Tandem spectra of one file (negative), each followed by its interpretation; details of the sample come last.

{"spectrum": "F1", "selectedIonMz": 132.0569, "charge": "1-", "collisionEnergy": 77, "x": [67.0303,91.0303,132.0574,65.0147,67.0261,40.0194,105.0463,43.0597], "int": [100,84,77,58,34,33,33,27], "label": ["C3H3N2- loss of C4H3N","C5H3N2- loss of C2H3N","C7H6N3- precursor","C3HN2- loss of C4H5N","","C2H2N- loss of C5H4N2","C6H5N2- loss of HCN",""]}
ID: Likely formula C7H7N3 ([M-H]-, ion C7H6N3-). Observed at 0.5 min.

{"spectrum": "F2", "selectedIonMz": 130.0412, "charge": "1-", "collisionEnergy": 77, "x": [130.0412,65.0148,89.0148,103.0305,94.8971], "int": [100,30,9,8,8], "label": ["C7H4N3- precursor","C3HN2- loss of C4H3N","","",""]}
ID: Likely formula C7H5N3 ([M-H]-, ion C7H4N3-). Observed at 0.5 min.
Possible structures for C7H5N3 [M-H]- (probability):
2-methylprop-1-ene-1,1,3-tricarbonitrile, CC(CC#N)=C(C#N)C#N (0.25)
2-(1,3-dihydropyrrol-2-ylidene)propanedinitrile, N#CC(C#N)=C1CC=CN1 (0.04)
Cc1[nH]c(C#N)cc1C#N (in silico) (0.03)
(4-iminocyclohexa-2,5-dien-1-ylidene)cyanamide, N#CN=C1C=CC(=N)C=C1 (0.03)
something else (0.65)

{"spectrum": "F3", "selectedIonMz": 106.0412, "charge": "1-", "collisionEnergy": 77, "x": [106.0413,41.0146,65.0147,64.0194,64.0068], "int": [100,59,10,9,1], "label": ["C5H4N3- precursor","","C3HN2- loss of C2H3N","C4H2N- loss of CH2N2",""]}
ID: Likely formula C5H5N3 ([M-H]-, ion C5H4N3-). Observed at 0.5 min.
Possible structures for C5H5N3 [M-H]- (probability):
5-ethynyl-1H-imidazol-2-amine, C#Cc1cnc(N)[nH]1 (0.11)
CC(CC#N)=NC#N (in silico) (0.04)
something else (0.85)

{"spectrum": "F4", "selectedIonMz": 131.0365, "charge": "1-", "collisionEnergy": 77, "x": [131.0362,65.0146,90.0099,89.0151], "int": [100,21,15,10], "label": ["C6H3N4- precursor","C3HN2- loss of C3H2N2","C4N3- loss of C2H3N",""]}
ID: Composition C6H3N4-; not identified further. Class: Organonitrogen compounds. Observed at 0.5 min.

{"spectrum": "F5", "selectedIonMz": 118.0412, "charge": "1-", "collisionEnergy": 77, "x": [118.0412,91.0303,65.0146,64.0196,52.0195,100.9265,45.0592,94.0463], "int": [100,37,33,30,25,22,13,13], "label": ["C6H4N3- precursor","C5H3N2- loss of HCN","C3HN2- loss of C3H3N","C4H2N- loss of C2H2N2","C3H2N- loss of C3H2N2","","",""]}
ID: Likely formula C6H5N3 ([M-H]-, ion C6H4N3-). Observed at 0.5 min.
Possible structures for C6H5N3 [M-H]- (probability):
1H-imidazo[4,5-b]pyridine, c1cnc2nc[nH]c2c1 (0.10)
something else (0.90)

{"spectrum": "F6", "selectedIonMz": 83.0252, "charge": "1-", "collisionEnergy": 77, "x": [83.0253,41.0146,41.9987,40.0068,40.0192,68.0016,53.0098], "int": [100,31,13,6,6,6,2], "label": ["C3H3N2O- precursor","","CNO- loss of C2H3N","","C2H2N- loss of HNCO","C2N2O-•",""]}
ID: Composition C3H3N2O-; not identified further. Observed at 0.5 min.

{"spectrum": "F7", "selectedIonMz": 145.0522, "charge": "1-", "collisionEnergy": 77, "x": [118.0413,145.0522,77.0149,65.0145,64.0197,91.0304,45.0444], "int": [100,30,10,9,9,7,5], "label": ["C6H4N3- loss of HCN","C7H5N4- precursor","C4HN2- loss of C3H4N2","C3HN2- loss of C4H4N2","C4H2N- loss of C3H3N3","C5H3N2- loss of C2H2N2",""]}
ID: Likely formula C7H6N4 ([M-H]-, ion C7H5N4-). Observed at 0.5 min.

{"spectrum": "F8", "selectedIonMz": 171.0679, "charge": "1-", "collisionEnergy": 77, "x": [171.0685,144.0577,65.0149,46.0529], "int": [100,53,49,39], "label": ["C9H7N4- precursor","C8H6N3- loss of HCN","C3HN2- loss of C6H6N2",""]}
ID: Likely formula C9H8N4 ([M-H]-, ion C9H7N4-). Observed at 0.5 min.

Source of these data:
Organism: Escherichia coli
Mass spectrometer: Thermo Orbitrap Exploris 240
Material: bacterial cell pellet
Strain: clinical isolate
Treatment: untreated growth control
Time: 4 h
Project: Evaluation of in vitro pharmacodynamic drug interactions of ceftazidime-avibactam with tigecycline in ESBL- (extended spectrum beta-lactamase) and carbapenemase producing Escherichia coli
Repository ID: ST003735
